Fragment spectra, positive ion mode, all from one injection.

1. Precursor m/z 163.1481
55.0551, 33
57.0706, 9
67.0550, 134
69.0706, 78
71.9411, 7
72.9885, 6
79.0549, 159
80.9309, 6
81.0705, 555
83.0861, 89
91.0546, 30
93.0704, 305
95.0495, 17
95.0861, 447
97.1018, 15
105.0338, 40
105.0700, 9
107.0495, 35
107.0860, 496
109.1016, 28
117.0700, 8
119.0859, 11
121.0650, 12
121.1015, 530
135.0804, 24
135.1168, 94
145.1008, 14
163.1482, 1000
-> The ion is C12H19+. (p = 1.00). Observed at 8.2 min.
Peaks:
- 163.1482 C12H19+ (precursor)
- 135.1168 C10H15+ (loss of C2H4)
- 121.1015 C9H13+ (loss of C3H6)
- 109.1016 C8H13+ (loss of C4H6)
- 107.0860 C8H11+ (loss of C4H8)
- 95.0861 C7H11+ (loss of C5H8)
- 93.0704 C7H9+ (loss of C5H10)
- 91.0546 C7H7+ (loss of C5H12)
- 83.0861 C6H11+ (loss of C6H8)
- 81.0705 C6H9+ (loss of C6H10)
- 79.0549 C6H7+ (loss of C6H12)
- 69.0706 C5H9+ (loss of C7H10)
- 67.0550 C5H7+ (loss of C7H12)
- 55.0551 C4H7+ (loss of C8H12)

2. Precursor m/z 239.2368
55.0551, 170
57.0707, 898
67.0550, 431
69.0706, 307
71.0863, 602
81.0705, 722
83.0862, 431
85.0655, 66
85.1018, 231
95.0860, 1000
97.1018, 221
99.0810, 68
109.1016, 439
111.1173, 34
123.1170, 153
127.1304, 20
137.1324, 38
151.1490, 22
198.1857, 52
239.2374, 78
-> The ion is C16H31O+. Likely class: Fatty Acyls. (p = 1.00). Observed at 8.2 min.
Peaks:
- 239.2374 C16H31O+ (precursor)
- 109.1016 C8H13+ (loss of C8H18O)
- 99.0810 C6H11O+ (loss of C10H20)
- 97.1018 C7H13+ (loss of C9H18O)
- 95.0860 C7H11+ (loss of C9H20O)
- 85.1018 C6H13+ (loss of C10H18O)
- 85.0655 C5H9O+ (loss of C11H22)
- 83.0862 C6H11+ (loss of C10H20O)
- 81.0705 C6H9+ (loss of C10H22O)
- 71.0863 C5H11+ (loss of C11H20O)
- 69.0706 C5H9+ (loss of C11H22O)
- 67.0550 C5H7+ (loss of C11H24O)
- 57.0707 C4H9+ (loss of C12H22O)
- 55.0551 C4H7+ (loss of C12H24O)

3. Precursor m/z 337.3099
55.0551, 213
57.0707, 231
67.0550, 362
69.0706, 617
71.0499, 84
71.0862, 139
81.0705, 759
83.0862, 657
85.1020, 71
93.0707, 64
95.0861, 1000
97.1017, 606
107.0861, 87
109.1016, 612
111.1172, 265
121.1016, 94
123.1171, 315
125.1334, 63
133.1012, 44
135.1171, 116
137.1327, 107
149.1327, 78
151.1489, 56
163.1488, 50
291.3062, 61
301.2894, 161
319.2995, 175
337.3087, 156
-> The ion is C22H41O2+. Likely class: Fatty Acyls. (p = 1.00). Observed at 8.3 min.
Peaks:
- 337.3087 C22H41O2+ (precursor)
- 301.2894 C22H37+ (loss of 2 H2O)
- 291.3062 C21H39+ (loss of CH2O2)
- 163.1488 C12H19+ (loss of C10H22O2)
- 151.1489 C11H19+ (loss of C11H22O2)
- 149.1327 C11H17+ (loss of C11H24O2)
- 137.1327 C10H17+
- 135.1171 C10H15+
- 133.1012 C10H13+
- 125.1334 C9H17+
- 121.1016 C9H13+
- 111.1172 C8H15+
- 109.1016 C8H13+
- 107.0861 C8H11+
- 97.1017 C7H13+
- 95.0861 C7H11+
- 93.0707 C7H9+
- 85.1020 C6H13+
- 83.0862 C6H11+
- 81.0705 C6H9+
- 71.0862 C5H11+
- 71.0499 C4H7O+
- 69.0706 C5H9+
- 67.0550 C5H7+
- 57.0707 C4H9+
- 55.0551 C4H7+

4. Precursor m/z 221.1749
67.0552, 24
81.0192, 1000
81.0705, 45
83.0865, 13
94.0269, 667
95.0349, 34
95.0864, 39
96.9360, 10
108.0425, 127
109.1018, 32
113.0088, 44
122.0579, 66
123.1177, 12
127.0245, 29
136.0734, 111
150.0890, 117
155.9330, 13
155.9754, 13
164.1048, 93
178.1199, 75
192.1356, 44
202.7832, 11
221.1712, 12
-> Not annotated. Observed at 8.3 min.

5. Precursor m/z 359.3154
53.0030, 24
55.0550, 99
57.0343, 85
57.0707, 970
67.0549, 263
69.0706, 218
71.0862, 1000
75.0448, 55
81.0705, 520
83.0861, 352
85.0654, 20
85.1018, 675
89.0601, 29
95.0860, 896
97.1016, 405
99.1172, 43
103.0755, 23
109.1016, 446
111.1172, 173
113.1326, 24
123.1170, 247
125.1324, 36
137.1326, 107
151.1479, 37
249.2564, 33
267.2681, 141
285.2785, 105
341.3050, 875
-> Lipid MG 18:0 (C21H42O4, [M+H]+), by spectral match. Compound class: monoacylglycerol. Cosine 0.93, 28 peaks. Observed at 8.3 min.
Peaks:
- 341.3050 C21H41O3+ (loss of H2O)
- 151.1479 C11H19+
- 137.1326 C10H17+
- 125.1324 C9H17+
- 111.1172 C8H15+
- 109.1016 C8H13+
- 103.0755 C5H11O2+
- 99.1172 C7H15+
- 97.1016 C7H13+
- 95.0860 C7H11+
- 85.1018 C6H13+
- 85.0654 C5H9O+
- 83.0861 C6H11+
- 81.0705 C6H9+
- 75.0448 C3H7O2+
- 71.0862 C5H11+
- 69.0706 C5H9+
- 67.0549 C5H7+
- 57.0707 C4H9+
- 57.0343 C3H5O+
- 55.0550 C4H7+

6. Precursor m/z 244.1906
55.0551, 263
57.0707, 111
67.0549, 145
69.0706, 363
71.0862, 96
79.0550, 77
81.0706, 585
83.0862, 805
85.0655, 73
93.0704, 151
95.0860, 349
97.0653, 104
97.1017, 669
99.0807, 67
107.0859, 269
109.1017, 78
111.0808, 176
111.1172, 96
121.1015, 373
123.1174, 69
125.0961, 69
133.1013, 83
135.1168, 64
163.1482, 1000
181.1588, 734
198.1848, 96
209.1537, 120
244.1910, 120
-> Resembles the [M+H]+ spectrum of Brassylic acid (O=C(O)CCCCCCCCCCCC(=O)O, m/z 245.1747); the precursor differs by +HN -O. (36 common, 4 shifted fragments) So [M+H]+ of C13H25NO3. Reads as O replaced by NH (such as acid to amide). Observed at 8.3 min.
Peaks:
- 244.1910 C13H26NO3+ (precursor)
- 209.1537 C13H21O2+ (loss of H2O + NH3)
- 181.1588 C12H21O+ (loss of CH5NO2)
- 163.1482 C12H19+ (loss of CH7NO3)
- 135.1168 C10H15+ (loss of C3H11NO3)
- 125.0961 C8H13O+ (loss of C5H13NO2)
- 121.1015 C9H13+ (loss of C4H13NO3)
- 111.0808 C7H11O+ (loss of C6H15NO2)
- 109.1017 C8H13+ (loss of C5H13NO3)
- 107.0859 C8H11+ (loss of C5H15NO3)
- 97.1017 C7H13+ (loss of C6H13NO3)
- 97.0653 C6H9O+ (loss of C7H17NO2)
- 95.0860 C7H11+ (loss of C6H15NO3)
- 93.0704 C7H9+ (loss of C6H17NO3)
- 85.0655 C5H9O+ (loss of C8H17NO2)
- 83.0862 C6H11+ (loss of C7H15NO3)
- 81.0706 C6H9+ (loss of C7H17NO3)
- 79.0550 C6H7+ (loss of C7H19NO3)
- 71.0862 C5H11+ (loss of C8H15NO3)
- 69.0706 C5H9+ (loss of C8H17NO3)
- 67.0549 C5H7+ (loss of C8H19NO3)
- 57.0707 C4H9+ (loss of C9H17NO3)
- 55.0551 C4H7+ (loss of C9H19NO3)

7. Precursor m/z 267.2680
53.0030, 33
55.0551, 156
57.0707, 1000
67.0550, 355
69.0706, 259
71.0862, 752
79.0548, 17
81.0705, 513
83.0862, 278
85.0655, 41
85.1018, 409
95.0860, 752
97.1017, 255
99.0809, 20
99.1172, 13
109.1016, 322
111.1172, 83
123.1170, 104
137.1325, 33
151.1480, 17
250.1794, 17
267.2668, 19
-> The ion is C18H35O+. Likely class: Fatty Acyls. (p = 1.00). Observed at 8.3 min.
Peaks:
- 267.2668 C18H35O+ (precursor)
- 111.1172 C8H15+ (loss of C10H20O)
- 109.1016 C8H13+ (loss of C10H22O)
- 97.1017 C7H13+ (loss of C11H22O)
- 95.0860 C7H11+ (loss of C11H24O)
- 85.1018 C6H13+ (loss of C12H22O)
- 85.0655 C5H9O+ (loss of C13H26)
- 83.0862 C6H11+ (loss of C12H24O)
- 81.0705 C6H9+ (loss of C12H26O)
- 71.0862 C5H11+ (loss of C13H24O)
- 69.0706 C5H9+ (loss of C13H26O)
- 67.0550 C5H7+
- 57.0707 C4H9+
- 55.0551 C4H7+

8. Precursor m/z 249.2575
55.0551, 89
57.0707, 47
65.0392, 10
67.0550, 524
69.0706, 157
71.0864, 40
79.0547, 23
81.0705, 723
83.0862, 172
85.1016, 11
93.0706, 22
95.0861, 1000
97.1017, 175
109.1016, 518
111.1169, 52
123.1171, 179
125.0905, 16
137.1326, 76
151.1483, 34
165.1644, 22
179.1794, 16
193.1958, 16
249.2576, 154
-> The ion is C18H33+. (p = 1.00). Observed at 8.4 min.
Peaks:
- 249.2576 C18H33+ (precursor)
- 137.1326 C10H17+ (loss of C8H16)
- 111.1169 C8H15+ (loss of C10H18)
- 109.1016 C8H13+ (loss of C10H20)
- 97.1017 C7H13+ (loss of C11H20)
- 95.0861 C7H11+ (loss of C11H22)
- 83.0862 C6H11+ (loss of C12H22)
- 81.0705 C6H9+ (loss of C12H24)
- 69.0706 C5H9+ (loss of C13H24)
- 67.0550 C5H7+ (loss of C13H26)
- 57.0707 C4H9+ (loss of C14H24)
- 55.0551 C4H7+ (loss of C14H26)

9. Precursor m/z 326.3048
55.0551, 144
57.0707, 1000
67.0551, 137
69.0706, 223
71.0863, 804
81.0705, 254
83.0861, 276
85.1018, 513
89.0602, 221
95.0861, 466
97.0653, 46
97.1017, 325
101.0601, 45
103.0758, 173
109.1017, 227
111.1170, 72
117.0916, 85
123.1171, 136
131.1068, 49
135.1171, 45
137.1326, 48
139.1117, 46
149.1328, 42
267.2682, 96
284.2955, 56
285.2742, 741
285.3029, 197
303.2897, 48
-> The ion is C20H40NO2+. (p = 0.99). Observed at 8.4 min.
Peaks:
- 284.2955 C18H38NO+ (loss of C2H2O)
- 267.2682 C18H35O+ (loss of C2H5NO)
- 149.1328 C11H17+ (loss of C9H23NO2)
- 139.1117 C9H15O+ (loss of C11H25NO)
- 137.1326 C10H17+ (loss of C10H23NO2)
- 135.1171 C10H15+ (loss of C10H25NO2)
- 131.1068 C7H15O2+ (loss of C13H25N)
- 117.0916 C6H13O2+
- 111.1170 C8H15+
- 109.1017 C8H13+
- 103.0758 C5H11O2+
- 101.0601 C5H9O2+
- 97.1017 C7H13+
- 97.0653 C6H9O+
- 95.0861 C7H11+
- 85.1018 C6H13+
- 83.0861 C6H11+
- 81.0705 C6H9+
- 71.0863 C5H11+
- 69.0706 C5H9+
- 67.0551 C5H7+
- 57.0707 C4H9+
- 55.0551 C4H7+

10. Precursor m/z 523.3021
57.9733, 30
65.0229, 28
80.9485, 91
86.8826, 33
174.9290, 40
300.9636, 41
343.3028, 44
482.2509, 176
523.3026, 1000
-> Not annotated. Observed at 8.5 min.

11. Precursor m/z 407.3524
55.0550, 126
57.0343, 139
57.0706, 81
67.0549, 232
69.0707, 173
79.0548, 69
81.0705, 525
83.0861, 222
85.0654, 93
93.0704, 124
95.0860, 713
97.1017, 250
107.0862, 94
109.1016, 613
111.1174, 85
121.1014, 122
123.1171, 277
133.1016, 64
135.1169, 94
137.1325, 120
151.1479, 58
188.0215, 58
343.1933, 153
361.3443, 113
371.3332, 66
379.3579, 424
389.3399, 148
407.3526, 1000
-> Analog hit: MG 18:1 | [M+H-H2O]+ | delta +68.0626 | +C5H8. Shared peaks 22, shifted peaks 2. That gives C26H47O3+. The link is tentative. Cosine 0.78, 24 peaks. Observed at 8.5 min.
Peaks:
- 407.3526 C26H47O3+ (precursor)
- 151.1479 C11H19+
- 137.1325 C10H17+
- 135.1169 C10H15+
- 133.1016 C10H13+
- 121.1014 C9H13+
- 111.1174 C8H15+
- 109.1016 C8H13+
- 107.0862 C8H11+
- 97.1017 C7H13+
- 95.0860 C7H11+
- 93.0704 C7H9+
- 85.0654 C5H9O+
- 83.0861 C6H11+
- 81.0705 C6H9+
- 79.0548 C6H7+
- 69.0707 C5H9+
- 67.0549 C5H7+
- 57.0706 C4H9+
- 57.0343 C3H5O+
- 55.0550 C4H7+

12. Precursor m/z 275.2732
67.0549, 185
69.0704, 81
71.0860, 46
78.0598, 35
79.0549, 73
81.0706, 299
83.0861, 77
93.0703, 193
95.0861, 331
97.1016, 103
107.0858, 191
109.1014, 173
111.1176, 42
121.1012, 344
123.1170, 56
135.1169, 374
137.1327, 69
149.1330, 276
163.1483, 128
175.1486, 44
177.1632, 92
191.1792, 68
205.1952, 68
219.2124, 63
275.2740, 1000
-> The ion is C20H35+. (p = 1.00). Observed at 8.5 min.
Peaks:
- 275.2740 C20H35+ (precursor)
- 219.2124 C16H27+ (loss of C4H8)
- 205.1952 C15H25+ (loss of C5H10)
- 191.1792 C14H23+ (loss of C6H12)
- 175.1486 C13H19+ (loss of C7H16)
- 163.1483 C12H19+ (loss of C8H16)
- 149.1330 C11H17+ (loss of C9H18)
- 137.1327 C10H17+ (loss of C10H18)
- 135.1169 C10H15+ (loss of C10H20)
- 121.1012 C9H13+ (loss of C11H22)
- 111.1176 C8H15+ (loss of C12H20)
- 109.1014 C8H13+ (loss of C12H22)
- 107.0858 C8H11+ (loss of C12H24)
- 97.1016 C7H13+ (loss of C13H22)
- 95.0861 C7H11+ (loss of C13H24)
- 93.0703 C7H9+ (loss of C13H26)
- 83.0861 C6H11+ (loss of C14H24)
- 81.0706 C6H9+ (loss of C14H26)
- 79.0549 C6H7+ (loss of C14H28)
- 71.0860 C5H11+
- 69.0704 C5H9+
- 67.0549 C5H7+

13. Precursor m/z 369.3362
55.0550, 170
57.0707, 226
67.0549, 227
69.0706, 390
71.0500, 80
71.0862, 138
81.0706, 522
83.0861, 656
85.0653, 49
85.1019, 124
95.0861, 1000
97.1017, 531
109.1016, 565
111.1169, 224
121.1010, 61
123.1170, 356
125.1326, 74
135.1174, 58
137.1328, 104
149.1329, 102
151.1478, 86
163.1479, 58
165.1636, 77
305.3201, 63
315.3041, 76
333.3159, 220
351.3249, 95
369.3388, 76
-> Level 3: related to FA 22:1, with +CH2O (+30.0106 Da). 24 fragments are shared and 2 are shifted. That gives C23H44O3 ([M+H]+). The formula is firmer than the structure. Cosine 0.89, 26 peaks. Observed at 8.6 min.
Peaks:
- 369.3388 C23H45O3+ (precursor)
- 333.3159 C23H41O+ (loss of 2 H2O)
- 165.1636 C12H21+
- 163.1479 C12H19+
- 151.1478 C11H19+
- 149.1329 C11H17+
- 137.1328 C10H17+
- 135.1174 C10H15+
- 125.1326 C9H17+
- 121.1010 C9H13+
- 111.1169 C8H15+
- 109.1016 C8H13+
- 97.1017 C7H13+
- 95.0861 C7H11+
- 85.1019 C6H13+
- 85.0653 C5H9O+
- 83.0861 C6H11+
- 81.0706 C6H9+
- 71.0862 C5H11+
- 71.0500 C4H7O+
- 69.0706 C5H9+
- 67.0549 C5H7+
- 57.0707 C4H9+
- 55.0550 C4H7+

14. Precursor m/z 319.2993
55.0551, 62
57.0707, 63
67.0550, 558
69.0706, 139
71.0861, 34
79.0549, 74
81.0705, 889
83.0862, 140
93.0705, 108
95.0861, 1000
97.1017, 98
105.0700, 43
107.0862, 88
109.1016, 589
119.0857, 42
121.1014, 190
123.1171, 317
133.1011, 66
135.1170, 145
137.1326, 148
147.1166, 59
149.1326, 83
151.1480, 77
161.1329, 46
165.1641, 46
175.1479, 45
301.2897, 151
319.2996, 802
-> The ion is C22H39O+. Likely class: Fatty Acyls. (p = 1.00). Observed at 8.6 min.
Peaks:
- 319.2996 C22H39O+ (precursor)
- 301.2897 C22H37+ (loss of H2O)
- 175.1479 C13H19+ (loss of C9H20O)
- 165.1641 C12H21+ (loss of C10H18O)
- 161.1329 C12H17+ (loss of C10H22O)
- 151.1480 C11H19+ (loss of C11H20O)
- 149.1326 C11H17+ (loss of C11H22O)
- 147.1166 C11H15+ (loss of C11H24O)
- 137.1326 C10H17+ (loss of C12H22O)
- 135.1170 C10H15+ (loss of C12H24O)
- 133.1011 C10H13+ (loss of C12H26O)
- 121.1014 C9H13+ (loss of C13H26O)
- 119.0857 C9H11+
- 109.1016 C8H13+
- 107.0862 C8H11+
- 105.0700 C8H9+
- 97.1017 C7H13+
- 95.0861 C7H11+
- 93.0705 C7H9+
- 83.0862 C6H11+
- 81.0705 C6H9+
- 79.0549 C6H7+
- 69.0706 C5H9+
- 67.0550 C5H7+
- 57.0707 C4H9+
- 55.0551 C4H7+

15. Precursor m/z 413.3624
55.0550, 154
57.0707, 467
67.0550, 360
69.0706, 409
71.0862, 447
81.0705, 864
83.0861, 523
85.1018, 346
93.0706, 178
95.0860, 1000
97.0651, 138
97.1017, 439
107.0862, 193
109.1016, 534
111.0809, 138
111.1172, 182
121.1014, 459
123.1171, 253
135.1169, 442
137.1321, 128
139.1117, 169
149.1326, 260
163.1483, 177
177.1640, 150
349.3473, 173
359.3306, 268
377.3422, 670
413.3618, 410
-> C25H49O4+; most likely C25H48O4 as [M+H]+. No structure assigned. Likely class: Fatty Acyls. (p = 0.99). Observed at 8.7 min.
Peaks:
- 413.3618 C25H49O4+ (precursor)
- 377.3422 C25H45O2+ (loss of 2 H2O)
- 349.3473 C24H45O+ (loss of CH2O2 + H2O)
- 177.1640 C13H21+
- 163.1483 C12H19+
- 149.1326 C11H17+
- 139.1117 C9H15O+
- 137.1321 C10H17+
- 135.1169 C10H15+
- 121.1014 C9H13+
- 111.1172 C8H15+
- 111.0809 C7H11O+
- 109.1016 C8H13+
- 107.0862 C8H11+
- 97.1017 C7H13+
- 97.0651 C6H9O+
- 95.0860 C7H11+
- 93.0706 C7H9+
- 85.1018 C6H13+
- 83.0861 C6H11+
- 81.0705 C6H9+
- 71.0862 C5H11+
- 69.0706 C5H9+
- 67.0550 C5H7+
- 57.0707 C4H9+
- 55.0550 C4H7+
Structure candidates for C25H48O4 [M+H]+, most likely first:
- Pentacosanedioic acid, O=C(O)CCCCCCCCCCCCCCCCCCCCCCCC(=O)O: 0.44
- 2,2,4-tri(propan-2-yl)hexadecanedioic acid, CC(C)C(CCCCCCCCCCCC(=O)O)CC(C(=O)O)(C(C)C)C(C)C: 0.03
- other: 0.53

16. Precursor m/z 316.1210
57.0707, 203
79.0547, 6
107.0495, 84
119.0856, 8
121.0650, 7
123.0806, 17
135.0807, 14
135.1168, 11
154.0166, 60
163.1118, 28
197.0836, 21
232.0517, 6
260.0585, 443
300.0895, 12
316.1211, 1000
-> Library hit: Bumetrizole; C17H18ClN3O; [M+H]+; Cc1cc(-n2nc3ccc(Cl)cc3n2)c(O)c(C(C)(C)C)c1. Belongs to Organoheterocyclic compounds > Azoles. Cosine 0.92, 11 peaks. Observed at 8.8 min.
Peaks:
- 316.1211 C17H19ClN3O+ (precursor)
- 260.0585 C13H11ClN3O+ (*c1cc(C)cc(-n2nc3ccc(Cl)cc3n2)c1O)
- 163.1118 C11H15O+ (*c1cc(C)cc(C(C)(C)C)c1O)
- 154.0166 C6H5ClN3+ (*n1nc2ccc(Cl)cc2n1)
- 135.1168 C10H15+ (loss of C7H4ClN3O)
- 135.0807 C9H11O+ (loss of C8H8ClN3)
- 123.0806 C8H11O+ (loss of C9H8ClN3)
- 119.0856 C9H11+ (loss of C8H8ClN3O)
- 107.0495 C7H7O+
- 79.0547 C6H7+
- 57.0707 C4H9+ (*C(C)(C)C)

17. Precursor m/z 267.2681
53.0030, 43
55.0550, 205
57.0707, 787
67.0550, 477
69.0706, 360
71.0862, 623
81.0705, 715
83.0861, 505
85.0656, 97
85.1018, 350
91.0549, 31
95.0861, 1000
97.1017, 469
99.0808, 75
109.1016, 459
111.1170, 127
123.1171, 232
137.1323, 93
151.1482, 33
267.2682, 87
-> The ion is C18H35O+. Likely class: Fatty Acyls. (p = 1.00). Observed at 8.8 min.
Peaks:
- 267.2682 C18H35O+ (precursor)
- 137.1323 C10H17+ (loss of C8H18O)
- 111.1170 C8H15+ (loss of C10H20O)
- 109.1016 C8H13+ (loss of C10H22O)
- 99.0808 C6H11O+ (loss of C12H24)
- 97.1017 C7H13+ (loss of C11H22O)
- 95.0861 C7H11+ (loss of C11H24O)
- 85.1018 C6H13+ (loss of C12H22O)
- 85.0656 C5H9O+ (loss of C13H26)
- 83.0861 C6H11+ (loss of C12H24O)
- 81.0705 C6H9+ (loss of C12H26O)
- 71.0862 C5H11+ (loss of C13H24O)
- 69.0706 C5H9+ (loss of C13H26O)
- 67.0550 C5H7+
- 57.0707 C4H9+
- 55.0550 C4H7+

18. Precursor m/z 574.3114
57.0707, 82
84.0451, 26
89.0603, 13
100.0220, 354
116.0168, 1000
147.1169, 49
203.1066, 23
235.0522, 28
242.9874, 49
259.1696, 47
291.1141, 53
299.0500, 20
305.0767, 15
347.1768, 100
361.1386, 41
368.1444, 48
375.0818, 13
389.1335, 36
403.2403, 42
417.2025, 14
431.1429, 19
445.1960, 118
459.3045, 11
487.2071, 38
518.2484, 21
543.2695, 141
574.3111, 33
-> Unassigned. Observed at 8.8 min.

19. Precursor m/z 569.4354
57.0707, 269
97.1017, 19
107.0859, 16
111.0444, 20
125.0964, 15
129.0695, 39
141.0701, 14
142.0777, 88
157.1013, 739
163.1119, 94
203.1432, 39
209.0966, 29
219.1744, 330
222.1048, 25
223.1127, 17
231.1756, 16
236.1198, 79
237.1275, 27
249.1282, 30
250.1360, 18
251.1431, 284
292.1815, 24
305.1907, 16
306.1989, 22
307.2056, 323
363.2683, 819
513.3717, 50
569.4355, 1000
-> Unassigned. Observed at 8.9 min.

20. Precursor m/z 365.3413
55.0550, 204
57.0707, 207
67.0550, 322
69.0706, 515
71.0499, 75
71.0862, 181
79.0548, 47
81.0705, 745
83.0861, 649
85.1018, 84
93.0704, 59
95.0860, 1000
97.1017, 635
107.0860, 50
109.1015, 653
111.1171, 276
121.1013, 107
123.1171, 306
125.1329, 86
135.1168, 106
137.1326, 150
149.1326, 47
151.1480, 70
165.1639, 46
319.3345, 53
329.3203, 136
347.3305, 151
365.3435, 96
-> The ion is C24H45O2+. Likely class: Fatty Acyls. (p = 0.99). Observed at 8.9 min.
Peaks:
- 365.3435 C24H45O2+ (precursor)
- 329.3203 C24H41+ (loss of 2 H2O)
- 165.1639 C12H21+
- 151.1480 C11H19+
- 149.1326 C11H17+
- 137.1326 C10H17+
- 135.1168 C10H15+
- 125.1329 C9H17+
- 121.1013 C9H13+
- 111.1171 C8H15+
- 109.1015 C8H13+
- 107.0860 C8H11+
- 97.1017 C7H13+
- 95.0860 C7H11+
- 93.0704 C7H9+
- 85.1018 C6H13+
- 83.0861 C6H11+
- 81.0705 C6H9+
- 79.0548 C6H7+
- 71.0862 C5H11+
- 71.0499 C4H7O+
- 69.0706 C5H9+
- 67.0550 C5H7+
- 57.0707 C4H9+
- 55.0550 C4H7+

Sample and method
Organism or sample type: Homo sapiens
Mass spectrometer: Q Exactive
Run details: extract: methanol-water (4:1); material: cerebrospinal fluid; clinical group: healthy; method: C18 reverse phase, positive mode, Q Exactive
Project: Metabolomic analysis of Alzheimers Disease
Keywords: Alzheimer's, Plasma, CSF
